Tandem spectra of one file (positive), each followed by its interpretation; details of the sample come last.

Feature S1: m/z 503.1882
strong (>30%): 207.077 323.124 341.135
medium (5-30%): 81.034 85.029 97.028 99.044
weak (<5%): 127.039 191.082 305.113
C21H31N2O12+; most likely C21H30N2O12 as [M+H]+. No structure assigned. It comes off at 1.7 min.
Peaks: 341.135 C15H21N2O7+; 323.124 C15H19N2O6+; 207.077 C10H11N2O3+; 191.082 C10H11N2O2+; 127.039 C6H7O3+; 99.044 C5H7O2+; 97.028 C5H5O2+; 85.029 C4H5O2+; 81.034 C5H5O+

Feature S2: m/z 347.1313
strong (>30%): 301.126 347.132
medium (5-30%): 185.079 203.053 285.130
C13H24NaO9+; most likely C13H24O9 as [M+Na]+. No structure assigned. It comes off at 1.6 min.
Structure candidates for C13H24O9 [M+Na]+, most likely first: O=C(O)C(O)CCCCCOC1OC(CO)C(O)C(O)C1O (in silico) (0.11); not listed (0.89)
Peaks: 347.132 C13H24NaO9+ (precursor); 301.126 C12H22NaO7+ (CH2O2 lost); 285.130 C12H22NaO6+ (CH2O3 lost); 203.053 C6H12NaO6+; 185.079 C7H14NaO4+

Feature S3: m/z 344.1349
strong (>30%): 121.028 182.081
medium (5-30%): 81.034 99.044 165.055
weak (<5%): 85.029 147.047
C15H22NO8+; most likely C15H21NO8 as [M+H]+. No structure assigned. It comes off at 0.6 min.
Structure candidates for C15H21NO8 [M+H]+, most likely first: O=C(NCCO)c1ccccc1OC1OC(CO)C(O)C(O)C1O (in silico) (0.11); not listed (0.89)
Peaks: 182.081 C9H12NO3+; 165.055 C9H9O3+; 121.028 C7H5O2+; 99.044 C5H7O2+; 81.034 C5H5O+

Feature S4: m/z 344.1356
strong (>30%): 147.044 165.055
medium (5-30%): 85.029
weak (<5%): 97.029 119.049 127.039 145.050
C15H22NO8+; most likely C15H18O8 as [M+NH4]+. No structure assigned. Likely class: Organooxygen compounds. It comes off at 1.7 min.
Structure candidates for C15H18O8 [M+NH4]+, most likely first: O=C(O)C=Cc1ccc(OC2OC(CO)C(O)C(O)C2O)cc1 (0.30); Coumaroyl Hexoside, O=C(C=Cc1ccc(O)cc1)OC1OC(CO)C(O)C(O)C1O (0.08); O=C(O)C=Cc1ccccc1OC1OC(CO)C(O)C(O)C1O (0.05); not listed (0.57)
Peaks: 165.055 C9H9O3+; 147.044 C9H7O2+; 145.050 C6H9O4+; 119.049 C8H7O+; 85.029 C4H5O2+

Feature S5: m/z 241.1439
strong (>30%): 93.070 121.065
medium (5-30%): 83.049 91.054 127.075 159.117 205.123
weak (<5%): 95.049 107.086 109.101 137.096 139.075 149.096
Ion formula C13H21O4+; adduct and structure open. It comes off at 1.4 min.
Peaks: 205.123 C13H17O2+ (2 H2O lost); 159.117 C12H15+ (CH6O4 lost); 149.096 C10H13O+ (C3H8O3 lost); 139.075 C8H11O2+; 127.075 C7H11O2+; 121.065 C8H9O+; 95.049 C6H7O+; 93.070 C7H9+; 91.054 C7H7+; 83.049 C5H7O+

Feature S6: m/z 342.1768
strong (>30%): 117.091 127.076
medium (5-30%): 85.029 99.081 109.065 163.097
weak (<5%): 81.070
C13H28NO9+; most likely C13H24O9 as [M+NH4]+. No structure assigned. Likely class: Fatty Acyls. It comes off at 1.6 min.
Peaks: 163.097 C7H15O4+; 127.076 C7H11O2+; 117.091 C6H13O2+; 109.065 C7H9O+; 99.081 C6H11O+; 85.029 C4H5O2+

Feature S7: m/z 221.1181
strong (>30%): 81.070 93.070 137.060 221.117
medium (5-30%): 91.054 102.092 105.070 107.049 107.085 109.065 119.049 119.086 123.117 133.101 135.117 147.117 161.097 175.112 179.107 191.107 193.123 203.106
Ion formula C13H17O3+; adduct and structure open. It comes off at 1.6 min.
Peaks: 221.117 C13H17O3+ (precursor); 203.106 C13H15O2+ (H2O lost); 193.123 C12H17O2+ (CO lost); 191.107 C12H15O2+ (CH2O lost); 179.107 C11H15O2+ (C2H2O lost); 175.112 C12H15O+ (CH2O2 lost); 161.097 C11H13O+ (C2H4O2 lost); 147.117 C11H15+ (C2H2O3 lost); 137.060 C8H9O2+ (C5H8O lost); 135.117 C10H15+ (C3H2O3 lost); 133.101 C10H13+ (C3H4O3 lost); 123.117 C9H15+ (C4H2O3 lost); 119.086 C9H11+; 119.049 C8H7O+; 109.065 C7H9O+; 107.085 C8H11+; 107.049 C7H7O+; 105.070 C8H9+; 93.070 C7H9+; 91.054 C7H7+; 81.070 C6H9+

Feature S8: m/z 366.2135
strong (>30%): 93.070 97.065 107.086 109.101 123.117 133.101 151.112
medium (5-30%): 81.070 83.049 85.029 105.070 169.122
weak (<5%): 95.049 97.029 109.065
C16H32NO8+; most likely C16H28O8 as [M+NH4]+. No structure assigned. It comes off at 1.7 min.
Peaks: 169.122 C10H17O2+; 151.112 C10H15O+; 133.101 C10H13+; 123.117 C9H15+; 109.101 C8H13+; 109.065 C7H9O+; 107.086 C8H11+; 105.070 C8H9+; 97.065 C6H9O+; 95.049 C6H7O+; 93.070 C7H9+; 85.029 C4H5O2+; 83.049 C5H7O+; 81.070 C6H9+

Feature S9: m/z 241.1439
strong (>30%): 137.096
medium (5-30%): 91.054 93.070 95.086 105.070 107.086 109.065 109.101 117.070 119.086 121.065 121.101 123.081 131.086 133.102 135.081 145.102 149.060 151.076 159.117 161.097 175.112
C13H21O4+; most likely C13H20O4 as [M+H]+. No structure assigned. It comes off at 1.8 min.
Peaks: 175.112 C12H15O+ (CH6O3 lost); 161.097 C11H13O+ (C2H8O3 lost); 159.117 C12H15+ (CH6O4 lost); 151.076 C9H11O2+ (C4H10O2 lost); 145.102 C11H13+ (C2H8O4 lost); 137.096 C9H13O+; 135.081 C9H11O+; 133.102 C10H13+; 131.086 C10H11+; 123.081 C8H11O+; 121.101 C9H13+; 121.065 C8H9O+; 119.086 C9H11+; 117.070 C9H9+; 109.101 C8H13+; 109.065 C7H9O+; 107.086 C8H11+; 105.070 C8H9+; 95.086 C7H11+; 93.070 C7H9+; 91.054 C7H7+

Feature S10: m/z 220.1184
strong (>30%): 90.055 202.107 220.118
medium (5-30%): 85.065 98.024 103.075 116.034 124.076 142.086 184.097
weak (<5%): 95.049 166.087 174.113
pantothenic acid, C9H17NO5, [M+H]+, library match (level 2). SMILES CC(C)(CO)C(O)C(=O)NCCC(=O)O No standard was run, so an isomer is possible. Belongs to Organic oxygen compounds > Organooxygen compounds. It comes off at 0.5 min.
Peaks: 220.118 C9H18NO5+ (precursor); 202.107 C9H16NO4+ (H2O lost); 184.097 C9H14NO3+ (2 H2O lost); 174.113 C8H16NO3+ (CH2O2 lost); 166.087 C9H12NO2+ (3 H2O lost); 142.086 C7H12NO2+ (C2H6O3 lost); 124.076 C7H10NO+ (C2H8O4 lost); 116.034 C4H6NO3+ from *C(=O)NCCC(=O)O; 103.075 C5H11O2+ from *C(O)C(C)(C)CO; 98.024 C4H4NO2+; 95.049 C6H7O+; 90.055 C3H8NO2+; 85.065 C5H9O+

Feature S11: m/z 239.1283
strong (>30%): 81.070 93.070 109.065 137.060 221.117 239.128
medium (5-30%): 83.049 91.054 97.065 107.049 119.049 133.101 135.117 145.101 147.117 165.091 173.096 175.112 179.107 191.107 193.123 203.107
Ion formula C13H19O4+; adduct and structure open. It comes off at 1.7 min.
Peaks: 239.128 C13H19O4+ (precursor); 221.117 C13H17O3+ (H2O lost); 203.107 C13H15O2+ (2 H2O lost); 193.123 C12H17O2+ (CH2O2 lost); 191.107 C12H15O2+ (CH4O2 lost); 179.107 C11H15O2+ (C2H4O2 lost); 175.112 C12H15O+ (CH2O2 + H2O lost); 173.096 C12H13O+ (CH6O3 lost); 165.091 C10H13O2+ (C3H6O2 lost); 147.117 C11H15+ (C2H4O4 lost); 145.101 C11H13+ (C2H6O4 lost); 137.060 C8H9O2+; 135.117 C10H15+; 133.101 C10H13+; 119.049 C8H7O+; 109.065 C7H9O+; 107.049 C7H7O+; 97.065 C6H9O+; 93.070 C7H9+; 91.054 C7H7+; 83.049 C5H7O+; 81.070 C6H9+

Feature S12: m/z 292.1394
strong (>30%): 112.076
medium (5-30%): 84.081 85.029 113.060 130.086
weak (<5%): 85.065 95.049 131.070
Ion formula C12H22NO7+; adduct and structure open. It comes off at 0.5 min.
Peaks: 131.070 C6H11O3+; 130.086 C6H12NO2+; 113.060 C6H9O2+; 112.076 C6H10NO+; 95.049 C6H7O+; 85.065 C5H9O+; 85.029 C4H5O2+; 84.081 C5H10N+

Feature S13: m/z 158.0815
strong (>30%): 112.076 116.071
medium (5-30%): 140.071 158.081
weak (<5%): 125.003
Best structure, with high confidence: N-acetylproline, CC(=O)N1CCCC1C(=O)O (C7H11NO3, [M+H]+). Likely class: Carboxylic acids and derivatives. It comes off at 0.6 min.
Structure candidates for C7H11NO3 [M+H]+, most likely first: N-acetylproline, CC(=O)N1CCCC1C(=O)O (0.92); not listed (0.08)
Peaks: 158.081 C7H12NO3+ (precursor); 140.071 C7H10NO2+ (H2O lost); 116.071 C5H10NO2+ (C2H2O lost); 112.076 C6H10NO+ (CH2O2 lost)

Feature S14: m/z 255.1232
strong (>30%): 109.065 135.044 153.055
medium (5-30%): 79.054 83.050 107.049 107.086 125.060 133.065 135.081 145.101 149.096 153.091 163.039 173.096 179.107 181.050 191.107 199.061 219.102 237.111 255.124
C13H19O5+; most likely C13H18O5 as [M+H]+. No structure assigned. It comes off at 1.6 min.
Peaks: 255.124 C13H19O5+ (precursor); 237.111 C13H17O4+ (H2O lost); 219.102 C13H15O3+ (2 H2O lost); 199.061 C9H11O5+ (C4H8 lost); 191.107 C12H15O2+ (CH2O2 + H2O lost); 181.050 C9H9O4+ (C4H10O lost); 179.107 C11H15O2+ (C2H4O3 lost); 173.096 C12H13O+ (CH6O4 lost); 153.091 C9H13O2+; 153.055 C8H9O3+; 149.096 C10H13O+; 145.101 C11H13+; 135.081 C9H11O+; 135.044 C8H7O2+; 133.065 C9H9O+; 125.060 C7H9O2+; 109.065 C7H9O+; 107.086 C8H11+; 107.049 C7H7O+; 83.050 C5H7O+; 79.054 C6H7+

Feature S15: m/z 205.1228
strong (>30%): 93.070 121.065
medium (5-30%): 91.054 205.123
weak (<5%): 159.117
Ion formula C13H17O2+; adduct and structure open. It comes off at 1.4 min.
Peaks: 205.123 C13H17O2+ (precursor); 159.117 C12H15+ (CH2O2 lost); 121.065 C8H9O+ (C5H8O lost); 93.070 C7H9+; 91.054 C7H7+

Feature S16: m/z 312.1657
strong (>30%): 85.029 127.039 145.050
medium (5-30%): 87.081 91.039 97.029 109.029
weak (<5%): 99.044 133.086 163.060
C12H26NO8+; most likely C12H22O8 as [M+NH4]+. No structure assigned. It comes off at 1.5 min.
Peaks: 163.060 C6H11O5+; 145.050 C6H9O4+; 133.086 C6H13O3+; 127.039 C6H7O3+; 109.029 C6H5O2+; 97.029 C5H5O2+; 91.039 C3H7O3+; 87.081 C5H11O+; 85.029 C4H5O2+

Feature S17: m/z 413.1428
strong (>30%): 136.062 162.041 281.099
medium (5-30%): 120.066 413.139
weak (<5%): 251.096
[M+H]+ of N6-Threonylcarbamoyladenosine (C15H20N6O8); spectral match. CC(O)C(NC(=O)Nc1ncnc2c1ncn2C1OC(CO)C(O)C1O)C(=O)O. Class: Purine nucleosides. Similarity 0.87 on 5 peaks. It comes off at 1.7 min.
Peaks: 413.139 C15H21N6O8+ (precursor); 281.099 C10H13N6O4+ from *n1cnc2c(NC(=O)NC(C(=O)O)C(C)O)ncnc21; 162.041 C6H4N5O+; 136.062 C5H6N5+ protonated adenine; 120.066 C4H10NO3+ from *NC(C(=O)O)C(C)O

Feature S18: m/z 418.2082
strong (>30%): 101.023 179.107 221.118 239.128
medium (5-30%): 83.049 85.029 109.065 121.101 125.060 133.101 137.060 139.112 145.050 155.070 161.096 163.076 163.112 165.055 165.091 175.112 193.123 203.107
Best ion formula, uncertain: C19H32NO9+. It comes off at 1.5 min.
Peaks: 239.128 C13H19O4+; 221.118 C13H17O3+; 203.107 C13H15O2+; 193.123 C12H17O2+; 179.107 C11H15O2+; 175.112 C12H15O+; 165.091 C10H13O2+; 165.055 C9H9O3+; 163.112 C11H15O+; 163.076 C10H11O2+; 161.096 C11H13O+; 155.070 C8H11O3+; 145.050 C6H9O4+; 139.112 C9H15O+; 137.060 C8H9O2+; 133.101 C10H13+; 125.060 C7H9O2+; 121.101 C9H13+; 109.065 C7H9O+; 101.023 C4H5O3+; 85.029 C4H5O2+; 83.049 C5H7O+

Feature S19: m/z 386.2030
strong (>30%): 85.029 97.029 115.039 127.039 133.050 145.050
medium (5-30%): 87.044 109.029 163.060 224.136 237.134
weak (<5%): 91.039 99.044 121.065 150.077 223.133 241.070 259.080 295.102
C15H32NO10+; most likely C15H28O10 as [M+NH4]+. No structure assigned. It comes off at 1.5 min.
Structure candidates for C15H28O10 [M+NH4]+, most likely first: CCCCOC1OC(COC2OCC(O)C(O)C2O)C(O)C(O)C1O (in silico) (0.07); CCC(C)OC1OC(COC2OCC(O)C(O)C2O)C(O)C(O)C1O (in silico) (0.05); CC(C)COC1OC(COC2OCC(O)C(O)C2O)C(O)C(O)C1O (in silico) (0.04); not listed (0.84)
Peaks: 237.134 C10H21O6+; 163.060 C6H11O5+; 145.050 C6H9O4+; 133.050 C5H9O4+; 127.039 C6H7O3+; 115.039 C5H7O3+; 109.029 C6H5O2+; 99.044 C5H7O2+; 97.029 C5H5O2+; 91.039 C3H7O3+; 87.044 C4H7O2+; 85.029 C4H5O2+

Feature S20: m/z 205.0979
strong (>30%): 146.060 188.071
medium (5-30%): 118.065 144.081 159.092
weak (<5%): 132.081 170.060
[M+H]+, C11H12N2O2, c1cccc2[nH]cc(CC(N)C(=O)O)c12, Tryptophan [level 2] The isomer O=C(O)CNCc1c[nH]c2ccccc12 fits about as well. Compound class: Organoheterocyclic compounds > Indoles and derivatives. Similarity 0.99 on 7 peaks. It comes off at 1.2 min.
Peaks: 188.071 C11H10NO2+ (NH3 lost); 170.060 C11H8NO+ (H2O + NH3 lost); 159.092 C10H11N2+ (CH2O2 lost); 146.060 C9H8NO+ (C2H5NO lost); 144.081 C10H10N+ (CH3NO2 lost); 132.081 C9H10N+ (C2H3NO2 lost); 118.065 C8H8N+ (C3H5NO2 lost)

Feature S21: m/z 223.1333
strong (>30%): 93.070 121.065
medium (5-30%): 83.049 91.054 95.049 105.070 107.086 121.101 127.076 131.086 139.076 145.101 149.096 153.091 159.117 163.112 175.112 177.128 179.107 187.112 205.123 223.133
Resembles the [M+H-H2O]+ spectrum of a known compound (CC(=O)CCCCC(=O)CCCCC(=O)O, m/z 211.1329); the precursor differs by +C. That gives C13H19O3+. The formula is firmer than the structure. It comes off at 1.4 min.
Peaks: 223.133 C13H19O3+ (precursor); 205.123 C13H17O2+ (H2O lost); 187.112 C13H15O+ (2 H2O lost); 177.128 C12H17O+ (CH2O2 lost); 175.112 C12H15O+ (CH4O2 lost); 163.112 C11H15O+ (C2H4O2 lost); 159.117 C12H15+ (CH2O2 + H2O lost); 153.091 C9H13O2+ (C4H6O lost); 145.101 C11H13+ (C2H6O3 lost); 139.076 C8H11O2+ (C5H8O lost); 131.086 C10H11+ (C3H8O3 lost); 127.076 C7H11O2+ (C6H8O lost); 121.101 C9H13+; 121.065 C8H9O+; 107.086 C8H11+; 105.070 C8H9+; 95.049 C6H7O+; 93.070 C7H9+; 91.054 C7H7+; 83.049 C5H7O+

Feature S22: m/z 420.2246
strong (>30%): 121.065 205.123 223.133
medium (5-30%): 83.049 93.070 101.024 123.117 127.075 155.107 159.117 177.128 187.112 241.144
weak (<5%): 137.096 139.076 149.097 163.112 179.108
C19H34NO9+; most likely C19H30O9 as [M+NH4]+. No structure assigned. It comes off at 1.3 min.
Peaks: 241.144 C13H21O4+; 223.133 C13H19O3+; 205.123 C13H17O2+; 187.112 C13H15O+; 177.128 C12H17O+; 163.112 C11H15O+; 159.117 C12H15+; 155.107 C9H15O2+; 149.097 C10H13O+; 139.076 C8H11O2+; 137.096 C9H13O+; 127.075 C7H11O2+; 123.117 C9H15+; 121.065 C8H9O+; 101.024 C4H5O3+; 93.070 C7H9+; 83.049 C5H7O+

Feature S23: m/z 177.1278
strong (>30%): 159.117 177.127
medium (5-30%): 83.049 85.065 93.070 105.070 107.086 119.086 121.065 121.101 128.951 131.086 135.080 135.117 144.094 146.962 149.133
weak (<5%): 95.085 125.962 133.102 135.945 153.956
C12H17O+; most likely C12H16O as [M+H]+. No structure assigned. It comes off at 1.4 min.
Peaks: 177.127 C12H17O+ (precursor); 159.117 C12H15+ (H2O lost); 149.133 C11H17+ (CO lost); 144.094 C11H12+•; 135.117 C10H15+ (C2H2O lost); 135.080 C9H11O+ (C3H6 lost); 133.102 C10H13+ (C2H4O lost); 131.086 C10H11+ (C2H6O lost); 121.101 C9H13+ (C3H4O lost); 121.065 C8H9O+ (C4H8 lost); 119.086 C9H11+ (C3H6O lost); 107.086 C8H11+ (C4H6O lost); 105.070 C8H9+ (C4H8O lost); 95.085 C7H11+ (C5H6O lost); 93.070 C7H9+ (C5H8O lost); 85.065 C5H9O+ (C7H8 lost); 83.049 C5H7O+ (C7H10 lost)

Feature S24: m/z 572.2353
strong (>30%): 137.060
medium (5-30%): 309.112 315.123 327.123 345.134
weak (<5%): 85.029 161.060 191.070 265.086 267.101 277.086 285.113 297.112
C26H38NO13+; most likely C26H34O13 as [M+NH4]+. No structure assigned. It comes off at 1.6 min.
Structure candidates for C26H34O13 [M+NH4]+, most likely first: COc1cc(C2OCC(O)(Cc3ccc(OC4OC(CO)C(O)C(O)C4O)c(OC)c3)C2(O)CO)ccc1O (0.06); COc1cc(CC2(O)COC(c3ccc(OC4OC(CO)C(O)C(O)C4O)c(OC)c3)C2(O)CO)ccc1O (0.04); not listed (0.90)
Peaks: 345.134 C19H21O6+; 315.123 C18H19O5+; 309.112 C19H17O4+; 297.112 C18H17O4+; 285.113 C17H17O4+; 191.070 C11H11O3+; 137.060 C8H9O2+; 85.029 C4H5O2+

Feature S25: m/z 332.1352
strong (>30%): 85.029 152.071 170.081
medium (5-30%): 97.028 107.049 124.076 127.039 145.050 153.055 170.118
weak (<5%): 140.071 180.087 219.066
Ion formula C14H22NO8+; adduct and structure open. Likely class: Organooxygen compounds. It comes off at 0.6 min.
Peaks: 180.087 C6H14NO5+; 170.118 C9H16NO2+; 170.081 C8H12NO3+; 153.055 C8H9O3+; 152.071 C8H10NO2+; 145.050 C6H9O4+; 127.039 C6H7O3+; 107.049 C7H7O+; 97.028 C5H5O2+; 85.029 C4H5O2+

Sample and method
Source: Cucumis melo
Mass spectrometer: Q Exactive
Material: leaf 4
Treatment: Bacillus FZB42
Study: bacterized plants
Repository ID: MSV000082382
